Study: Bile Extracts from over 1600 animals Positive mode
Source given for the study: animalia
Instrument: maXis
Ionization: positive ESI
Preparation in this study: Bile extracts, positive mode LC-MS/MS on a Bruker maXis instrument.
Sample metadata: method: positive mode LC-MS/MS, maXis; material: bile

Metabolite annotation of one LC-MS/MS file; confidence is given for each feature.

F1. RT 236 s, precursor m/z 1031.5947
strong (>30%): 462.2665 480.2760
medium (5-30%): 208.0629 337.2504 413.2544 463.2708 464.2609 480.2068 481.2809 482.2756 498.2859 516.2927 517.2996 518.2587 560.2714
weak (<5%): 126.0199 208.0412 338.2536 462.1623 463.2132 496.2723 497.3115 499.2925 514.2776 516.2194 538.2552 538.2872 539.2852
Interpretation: The ion is C52H91N2O14S2+. Class: Steroids and steroid derivatives.
Annotated peaks: m/z 208.0629 C7H14NO4S+
Possible structures for C26H45NO7S [2M+H]+ (probability): 30% Taurocholic acid, CC(CCC(=O)NCCS(=O)(=O)O)C1CCC2C3C(O)CC4CC(O)CCC4(C)C3CC(O)C12C; 3% CC1CC(O)CC2CC(O)C3C(CC(O)C4(C)C(C(C)CCC(=O)NCCS(=O)(=O)O)CCC34)C12; 67% none of these

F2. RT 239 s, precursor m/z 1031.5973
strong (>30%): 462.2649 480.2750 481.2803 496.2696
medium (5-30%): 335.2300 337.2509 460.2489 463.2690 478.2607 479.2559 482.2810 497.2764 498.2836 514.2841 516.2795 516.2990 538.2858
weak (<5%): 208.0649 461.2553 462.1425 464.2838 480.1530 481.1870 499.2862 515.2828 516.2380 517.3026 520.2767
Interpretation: The ion is C52H91N2O14S2+. Class: Steroids and steroid derivatives.
Possible structures for C26H45NO7S [2M+H]+ (probability): 30% taurohyocholic acid, CC(CCC(=O)NCCS(=O)(=O)O)C1CCC2C3C(O)C(O)C4CC(O)CCC4(C)C3CCC12C; 13% Taurocholic acid, CC(CCC(=O)NCCS(=O)(=O)O)C1CCC2C3C(O)CC4CC(O)CCC4(C)C3CC(O)C12C; 57% none of these

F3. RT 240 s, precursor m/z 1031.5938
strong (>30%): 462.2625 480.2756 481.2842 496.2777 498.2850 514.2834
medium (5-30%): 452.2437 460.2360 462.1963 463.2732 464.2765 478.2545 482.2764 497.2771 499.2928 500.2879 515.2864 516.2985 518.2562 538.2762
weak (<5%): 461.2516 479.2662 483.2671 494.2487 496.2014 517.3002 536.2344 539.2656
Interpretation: The ion is C52H91N2O14S2+. Class: Steroids and steroid derivatives.
Possible structures for C26H45NO7S [2M+H]+ (probability): 30% taurohyocholic acid, CC(CCC(=O)NCCS(=O)(=O)O)C1CCC2C3C(O)C(O)C4CC(O)CCC4(C)C3CCC12C; 13% Taurocholic acid, CC(CCC(=O)NCCS(=O)(=O)O)C1CCC2C3C(O)CC4CC(O)CCC4(C)C3CC(O)C12C; 57% none of these

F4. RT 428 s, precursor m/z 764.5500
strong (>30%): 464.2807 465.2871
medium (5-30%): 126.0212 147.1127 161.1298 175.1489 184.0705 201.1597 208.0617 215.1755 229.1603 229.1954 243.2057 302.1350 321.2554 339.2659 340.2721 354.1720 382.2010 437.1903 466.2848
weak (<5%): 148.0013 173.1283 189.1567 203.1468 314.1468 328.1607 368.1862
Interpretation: Ion C44H78NO7S+, likely [M+H]+ of C44H77NO7S; structure open. Class: Steroids and steroid derivatives.
Annotated peaks: m/z 464.2807 C26H42NO4S+; m/z 339.2659 C24H35O+; m/z 321.2554 C24H33+; m/z 229.1954 C17H25+; m/z 203.1468 C11H23OS+; m/z 175.1489 C13H19+; m/z 126.0212 C2H8NO3S+
Possible structures for C44H77NO7S [M+H]+ (probability): 53% CCCCCCCCC=CCCCCCCCC(=O)OC1CCC2(C)C(CCC3C2CC(O)C2(C)C(C(C)CCC(=O)NCCS(=O)(=O)O)CCC32)C1; 3% CCCCCCCCC=CCCCCCCCC(=O)OC1CC2C(CCC3CC(O)CCC32C)C2CCC(C(C)CCC(=O)NCCS(=O)(=O)O)C12C (in silico); 44% none of these

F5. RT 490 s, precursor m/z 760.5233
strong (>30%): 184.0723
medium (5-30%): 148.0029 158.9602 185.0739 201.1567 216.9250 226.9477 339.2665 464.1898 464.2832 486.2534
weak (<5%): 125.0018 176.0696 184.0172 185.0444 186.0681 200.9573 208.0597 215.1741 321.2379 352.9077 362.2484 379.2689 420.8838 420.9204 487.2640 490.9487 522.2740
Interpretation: Lipid: PC O-36:8 (C44H74NO7P, [M+H]+).
Annotated peaks: m/z 184.0723 C5H15NO4P+; m/z 184.0172 C7H7NO3P+

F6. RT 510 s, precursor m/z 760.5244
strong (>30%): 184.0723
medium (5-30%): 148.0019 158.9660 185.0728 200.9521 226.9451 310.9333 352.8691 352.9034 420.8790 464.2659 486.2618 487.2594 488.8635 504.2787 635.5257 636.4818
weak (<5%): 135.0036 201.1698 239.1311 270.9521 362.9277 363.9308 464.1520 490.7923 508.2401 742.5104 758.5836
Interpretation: Level 3: PC O-36:8 | C44H74NO7P | [M+H]+.
Annotated peaks: m/z 742.5104 C44H73NO6P+; m/z 508.2401 C26H39NO7P+; m/z 487.2594 C28H40O5P+; m/z 486.2618 C24H41NO7P+; m/z 184.0723 C5H15NO4P+
